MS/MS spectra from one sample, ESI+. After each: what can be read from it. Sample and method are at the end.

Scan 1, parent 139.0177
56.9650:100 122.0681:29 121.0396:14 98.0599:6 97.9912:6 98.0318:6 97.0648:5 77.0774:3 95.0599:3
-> No confident match or formula. Retention 9.6 min.

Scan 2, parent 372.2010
109.1010:100[C8H13+] 84.0443:76[C4H6NO+] 126.0548:69[C6H8NO2+] 252.1588:32[C14H22NO3+] 169.0492:30[C8H9O4+] 103.0388:26[C4H7O3+] 85.0283:25[C4H5O2+] 67.0542:15[C5H7+] 150.0547:14[C8H8NO2+] 228.0861:11[C10H14NO5+]
-> Best ion formula, uncertain: C18H30NO7+. Retention 10.3 min.

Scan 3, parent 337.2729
81.0698:100[C6H9+] 95.0854:95[C7H11+] 67.0542:60[C5H7+] 69.0698:59[C5H9+] 109.1010:49[C8H13+] 83.0854:39[C6H11+] 57.0337:28[C3H5O+] 93.0698:27[C7H9+] 337.2732:25[C21H37O3+ precursor] 97.1010:24[C7H13+]
-> The ion is C21H37O3+. Retention 10.4 min.

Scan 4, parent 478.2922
337.2733:100[C21H37O3+] 89.0596:34[C4H9O2+] 62.0600:28[C2H8NO+] 95.0859:21[C7H11+] 81.0698:19[C6H9+] 306.2789:16[C20H36NO+] 67.0543:13[C5H7+] 109.1011:12[C8H13+] 133.0858:7[C6H13O3+] 423.6943:6
-> Fragments are those of a lysophosphatidylethanolamine. Mass fits LPE 18:2, C23H44NO7P, as [M+H]+. Double-bond position and branching are not determined. Retention 10.5 min.

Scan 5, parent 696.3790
127.0388:100[C6H7O3+] 109.1011:89[C8H13+] 109.0283:42[C6H5O2+] 97.0284:20[C5H5O2+] 253.1429:20[C14H21O4+] 127.1116:14[C8H15O+] 169.0493:13[C8H9O4+] 67.0543:7[C5H7+] 81.0334:5[C5H5O+] 111.0438:5[C6H7O2+]
-> Ion C32H58NO15+, likely [M+NH4]+ of C32H54O15; structure open. Likely class: Saccharolipids. Retention 10.6 min.
Candidates for C32H54O15 [M+NH4]+, with the chance of each: CCC(C)CCCC(=O)OC1C(COC(C)=O)OC(OCC2(O)OC(CO)C(OC(C)=O)C2OC(=O)CCCC(C)CC)C(O)C1O, p=0.08; CC(=O)OCC1OC(OCC2(O)OC(CO)C(OC(C)=O)C2OC(=O)CCCCC(C)C)C(O)C(O)C1OC(=O)CCCCC(C)C, p=0.05; something else, p=0.87

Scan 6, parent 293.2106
149.0959:100[C10H13O+] 107.0854:78[C8H11+] 79.0542:56[C6H7+] 93.0697:48[C7H9+] 67.0543:36[C5H7+] 133.1011:32[C10H13+] 109.1011:32[C8H13+] 119.0853:31[C9H11+] 81.0698:31[C6H9+] 121.1009:30[C9H13+]
-> The ion is C18H29O3+. Possibly formed in the source. Retention 10.7 min.

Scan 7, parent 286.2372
156.1018:100[C8H14NO2+] 113.0344:69 128.1070:48[C7H14NO+] 58.0653:9[C3H8N+] 71.0855:5[C5H11+] 159.0096:3 165.2018:3 174.1123:3 188.0935:3 239.2803:3
-> The ion is C16H32NO3+. Retention 10.7 min.

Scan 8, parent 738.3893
169.0492:100[C8H9O4+] 109.0283:74[C6H5O2+] 109.1010:52[C8H13+] 127.0388:19[C6H7O3+] 81.0334:9[C5H5O+] 253.1429:9[C14H21O4+] 67.0542:7[C5H7+] 271.1532:6[C14H23O5+] 295.1532:6[C16H23O5+] 127.1116:4
-> Ion C34H60NO16+, likely [M+NH4]+ of C34H56O16; structure open. Retention 10.7 min.

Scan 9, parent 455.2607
455.2606:100[C22H40NaO8+ precursor] 89.0595:36[C4H9O2+] 133.0858:14[C6H13O3+] 311.1456:13[C14H24NaO6+] 159.0079:4 423.6934:4 177.1121:3[C8H17O4+] 244.9611:3 88.0210:3 287.0632:3
-> Ion C22H40NaO8+, likely [M+Na]+ of C22H40O8; structure open. This ion alone may not settle the call. Retention 10.8 min.

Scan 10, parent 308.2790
89.0596:100 71.0855:31[C5H11+] 151.0963:30[C6H15O4+] 85.1011:27[C6H13+] 133.0858:19 57.0700:19[C4H9+] 107.0700:6[C4H11O3+] 159.0128:3 99.1169:3
-> Ion C16H38NO4+, likely [M+NH4]+ of C16H34O4; structure open. Likely class: Organooxygen compounds. Retention 10.8 min.
Candidates for C16H34O4 [M+NH4]+, with the chance of each: 2-[2-(2-decoxyethoxy)ethoxy]ethanol, CCCCCCCCCCOCCOCCOCCO, p=0.49; 2-[2-[2-(8-methylnonoxy)ethoxy]ethoxy]ethanol, CC(C)CCCCCCCOCCOCCOCCO, p=0.14; 2-[2-[2-(3-methylnonoxy)ethoxy]ethoxy]ethanol, CCCCCCC(C)CCOCCOCCOCCO, p=0.06; 2-[2-[2-(7-methylnonoxy)ethoxy]ethoxy]ethanol, CCC(C)CCCCCCOCCOCCOCCO, p=0.04; something else, p=0.27

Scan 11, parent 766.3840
169.0493:100[C8H9O4+] 89.0596:80[C4H9O2+] 109.0283:44[C6H5O2+] 133.0858:38[C6H13O3+] 95.0854:26[C7H11+] 109.1011:25[C8H13+] 71.0855:25[C5H11+] 87.0440:21[C4H7O2+] 247.2053:21[C17H27O+] 85.1011:19[C6H13+]
-> Ion C35H60NO17+, likely [M+NH4]+ of C35H56O17; structure open. Retention 10.9 min.

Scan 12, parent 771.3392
455.1882:100[C20H32NaO10+] 441.1725:83[C19H30NaO10+] 395.1678:16[C18H28NaO8+] 381.1518:13[C17H26NaO8+] 191.0310:12[C8H8NaO4+] 771.3383:9[C35H56NaO17+ precursor] 251.0515:8[C10H12NaO6+] 311.0735:6[C12H16NaO8+] 209.0420:4[C8H10NaO5+] 437.1777:3
-> Ion C35H56NaO17+, likely [M+Na]+ of C35H56O17; structure open. Retention 10.9 min.

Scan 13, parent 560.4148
89.0596:100 133.0857:52 121.0646:33[C8H9O+] 71.0855:28[C5H11+] 85.1010:28[C6H13+] 165.0907:23[C10H13O2+] 261.2207:22[C18H29O+] 305.2469:21[C20H33O2+] 57.0700:12[C4H9+] 87.0439:9[C4H7O2+]
-> Ion C30H58NO8+, likely [M+NH4]+ of C30H54O8; structure open. Retention 11.2 min.
Candidates for C30H54O8 [M+NH4]+, with the chance of each: CCCCCCCCCCc1ccc(OCCOCCOCCOCCOCCOCCOCCO)cc1 (in silico), p=0.14; CCCCCCCC(C)(C)c1ccc(OCCOCCOCCOCCOCCOCCOCCO)cc1 (in silico), p=0.04; something else, p=0.82

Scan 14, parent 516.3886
89.0596:100 133.0858:51 121.0647:47[C8H9O+] 165.0908:37[C10H13O2+] 85.1011:29[C6H13+] 71.0855:28[C5H11+] 261.2209:20[C18H29O+] 305.2470:19 57.0701:14[C4H9+] 147.0802:9[C10H11O+]
-> Ion C28H54NO7+, likely [M+NH4]+ of C28H50O7; structure open. Retention 11.2 min.
Candidates for C28H50O7 [M+NH4]+, with the chance of each: CCCCCCCCCCc1ccc(OCCOCCOCCOCCOCCOCCO)cc1, p=0.15; something else, p=0.85

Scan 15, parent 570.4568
89.0595:100[C4H9O2+] 133.0857:57[C6H13O3+] 177.1118:10[C8H17O4+] 87.0440:4
-> Ion C29H64NO9+, likely [M+NH4]+ of C29H60O9; structure open. Likely class: Organooxygen compounds. Retention 11.4 min.
Candidates for C29H60O9 [M+NH4]+, with the chance of each: CCCCCCCCCCCC(C)OCCOCCOCCOCCOCCOCCOCCOCCO, p=0.26; CCCCCCCCCCCCCOCCOCCOCCOCCOCCOCCOCCOCCO, p=0.14; CCCCCCCCCCC(CC)OCCOCCOCCOCCOCCOCCOCCOCCO (in silico), p=0.04; CCCCCCC(CCCCCC)OCCOCCOCCOCCOCCOCCOCCOCCO (in silico), p=0.03; something else, p=0.53

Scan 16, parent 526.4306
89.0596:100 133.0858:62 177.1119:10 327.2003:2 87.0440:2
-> Ion C27H60NO8+, likely [M+NH4]+ of C27H56O8; structure open. Likely class: Organooxygen compounds. Retention 11.5 min.
Candidates for C27H56O8 [M+NH4]+, with the chance of each: CCCCCCCCCCCCCOCCOCCOCCOCCOCCOCCOCCO, p=0.19; CCCCCCCCCCCC(C)OCCOCCOCCOCCOCCOCCOCCO (in silico), p=0.10; something else, p=0.71

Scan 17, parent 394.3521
89.0596:100 133.0858:49 195.1225:34[C8H19O5+] 107.0701:9[C4H11O3+] 151.0962:8[C6H15O4+] 177.1118:7 71.0855:4 57.0701:3 85.1010:3
-> Ion C21H48NO5+, likely [M+NH4]+ of C21H44O5; structure open. Retention 11.6 min.
Candidates for C21H44O5 [M+NH4]+, with the chance of each: 2-[2-[2-(2-tridecoxyethoxy)ethoxy]ethoxy]ethanol, CCCCCCCCCCCCCOCCOCCOCCOCCO, p=0.13; 2-[2-[2-(2-tridecan-7-yloxyethoxy)ethoxy]ethoxy]ethanol, CCCCCCC(CCCCCC)OCCOCCOCCOCCO, p=0.06; CCCCCCCCCCCC(C)OCCOCCOCCOCCO (in silico), p=0.04; something else, p=0.77

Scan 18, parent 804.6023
89.0596:100[C4H9O2+] 133.0857:47[C6H13O3+] 87.0439:11[C4H7O2+] 177.1118:7[C8H17O4+] 131.0700:3 71.0854:2
-> Ion C40H86NO14+, likely [M+NH4]+ of C40H82O14; structure open. Likely class: Organooxygen compounds. Retention 11.7 min.
Candidates for C40H82O14 [M+NH4]+, with the chance of each: CCCCCCCCCCCCCCOCCOCCOCCOCCOCCOCCOCCOCCOCCOCCOCCOCCOCCO, p=0.49; something else, p=0.51

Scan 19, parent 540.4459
89.0596:100 133.0857:56 71.0855:11[C5H11+] 177.1119:9 85.1010:6[C6H13+] 57.0701:6[C4H9+] 87.0440:3 165.0913:3 121.0646:3 73.0647:2
-> Ion C28H62NO8+, likely [M+NH4]+ of C28H58O8; structure open. Likely class: Organooxygen compounds. Retention 12.0 min.
Candidates for C28H58O8 [M+NH4]+, with the chance of each: CCCCCCCCCCCCCCOCCOCCOCCOCCOCCOCCOCCO, p=0.38; CCCCCCCCCCCCC(C)OCCOCCOCCOCCOCCOCCOCCO (in silico), p=0.08; something else, p=0.54

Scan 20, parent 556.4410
89.0595:100[C4H9O2+] 133.0857:62[C6H13O3+] 177.1118:11[C8H17O4+] 87.0439:4 57.0701:2 71.0855:2
-> Ion C28H62NO9+, likely [M+NH4]+ of C28H58O9; structure open. Likely class: Organooxygen compounds. Retention 13.1 min.
Candidates for C28H58O9 [M+NH4]+, with the chance of each: Octaethylene glycol monododecyl ether, CCCCCCCCCCCCOCCOCCOCCOCCOCCOCCOCCOCCO, p=0.57; something else, p=0.43

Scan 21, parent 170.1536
84.0443:100[C4H6NO+] 129.0655:60 170.1535:60[C10H20NO+ precursor] 58.0653:40[C3H8N+] 100.0756:38[C5H10NO+] 105.9758:14 87.9556:11 72.0807:5[C4H10N+] 96.9706:5 111.1165:5[C8H15+]
-> The ion is C10H20NO+. Retention 13.2 min.

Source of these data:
Sample origin: Nicotiana benthamiana
Instrument: Q Exactive
Sample metadata: genotype: transient expression of PmSPS1 and KOMT1
Data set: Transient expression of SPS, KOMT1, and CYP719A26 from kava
Tags: PmCYP719A26, kava
MassIVE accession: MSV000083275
